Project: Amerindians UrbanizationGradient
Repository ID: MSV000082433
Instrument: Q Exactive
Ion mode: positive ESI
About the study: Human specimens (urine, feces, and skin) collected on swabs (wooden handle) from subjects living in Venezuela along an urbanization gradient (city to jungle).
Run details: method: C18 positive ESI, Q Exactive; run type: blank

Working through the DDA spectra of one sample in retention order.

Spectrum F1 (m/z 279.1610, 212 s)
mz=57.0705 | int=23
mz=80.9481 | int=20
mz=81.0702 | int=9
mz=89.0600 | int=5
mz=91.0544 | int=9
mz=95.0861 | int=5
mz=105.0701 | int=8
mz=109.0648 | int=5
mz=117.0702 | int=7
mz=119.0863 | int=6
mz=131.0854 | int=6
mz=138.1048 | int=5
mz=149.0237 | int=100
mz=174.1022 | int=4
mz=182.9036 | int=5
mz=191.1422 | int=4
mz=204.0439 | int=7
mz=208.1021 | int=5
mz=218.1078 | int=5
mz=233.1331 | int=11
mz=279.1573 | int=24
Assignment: C16H23O4+; most likely C16H22O4 as [M+H]+. No structure assigned.
Possible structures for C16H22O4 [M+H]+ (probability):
  Dibutyl phthalate, CCCCOC(=O)c1ccccc1C(=O)OCCCC 22%
  O=C1CCC2(CC1)OOC1(O2)C2CC3CC(C2)CC1C3 10%
  Diisobutyl phthalate, CC(C)COC(=O)c1ccccc1C(=O)OCC(C)C 5%
  none of these 63%
Peaks:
  279.1573: C16H23O4+ (precursor)
  149.0237: C8H5O3+ loss of C8H18O
  131.0854: C10H11+ loss of C6H12O4
  119.0863: C9H11+ loss of C7H12O4
  117.0702: C9H9+ loss of C7H14O4
  109.0648: C7H9O+ loss of C9H14O3
  105.0701: C8H9+ loss of C8H14O4
  95.0861: C7H11+ loss of C9H12O4
  91.0544: C7H7+ loss of C9H16O4
  81.0702: C6H9+ loss of C10H14O4
  57.0705: C4H9+

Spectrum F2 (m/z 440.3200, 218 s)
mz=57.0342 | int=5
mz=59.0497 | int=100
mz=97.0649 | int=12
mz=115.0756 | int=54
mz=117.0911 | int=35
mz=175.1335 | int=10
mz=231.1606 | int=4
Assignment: C21H46NO8+; most likely C21H42O8 as [M+NH4]+. No structure assigned. Likely class: Organooxygen compounds.
Possible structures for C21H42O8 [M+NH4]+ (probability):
  CC(O)COC(C)COC(C)COC(C)COC(C)COC(C)COCC1CO1 (in silico) 10%
  CC(=O)COC(C)COC(C)COC(C)COC(C)COC(C)COC(C)CO (in silico) 3%
  none of these 87%
Peaks:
  175.1335: C9H19O3+
  117.0911: C6H13O2+
  115.0756: C6H11O2+
  97.0649: C6H9O+
  59.0497: C3H7O+
  57.0342: C3H5O+

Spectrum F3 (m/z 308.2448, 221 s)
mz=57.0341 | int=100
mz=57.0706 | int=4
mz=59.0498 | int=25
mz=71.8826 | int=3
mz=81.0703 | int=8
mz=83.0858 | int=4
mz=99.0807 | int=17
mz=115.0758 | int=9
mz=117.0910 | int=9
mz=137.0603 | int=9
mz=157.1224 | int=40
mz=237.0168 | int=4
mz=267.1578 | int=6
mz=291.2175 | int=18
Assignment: C15H34NO5+; most likely C15H30O5 as [M+NH4]+. No structure assigned.
Possible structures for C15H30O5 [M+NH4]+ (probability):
  C=CCOCC(C)OCC(C)OCC(C)OCC(C)O 44%
  2-[2-[2-(2-prop-2-enoxypropoxy)propoxy]propoxy]propan-1-ol, C=CCOC(C)COC(C)COC(C)COC(C)CO 9%
  CC1COC(C)COC(C)COC(C)COC(C)CO1 (in silico) 3%
  none of these 44%
Peaks:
  291.2175: C15H31O5+ loss of NH3
  157.1224: C9H17O2+ loss of C6H17NO3
  137.0603: C8H9O2+ loss of C7H25NO3
  117.0910: C6H13O2+ loss of C9H21NO3
  115.0758: C6H11O2+ loss of C9H23NO3
  99.0807: C6H11O+
  83.0858: C6H11+
  81.0703: C6H9+
  59.0498: C3H7O+
  57.0341: C3H5O+
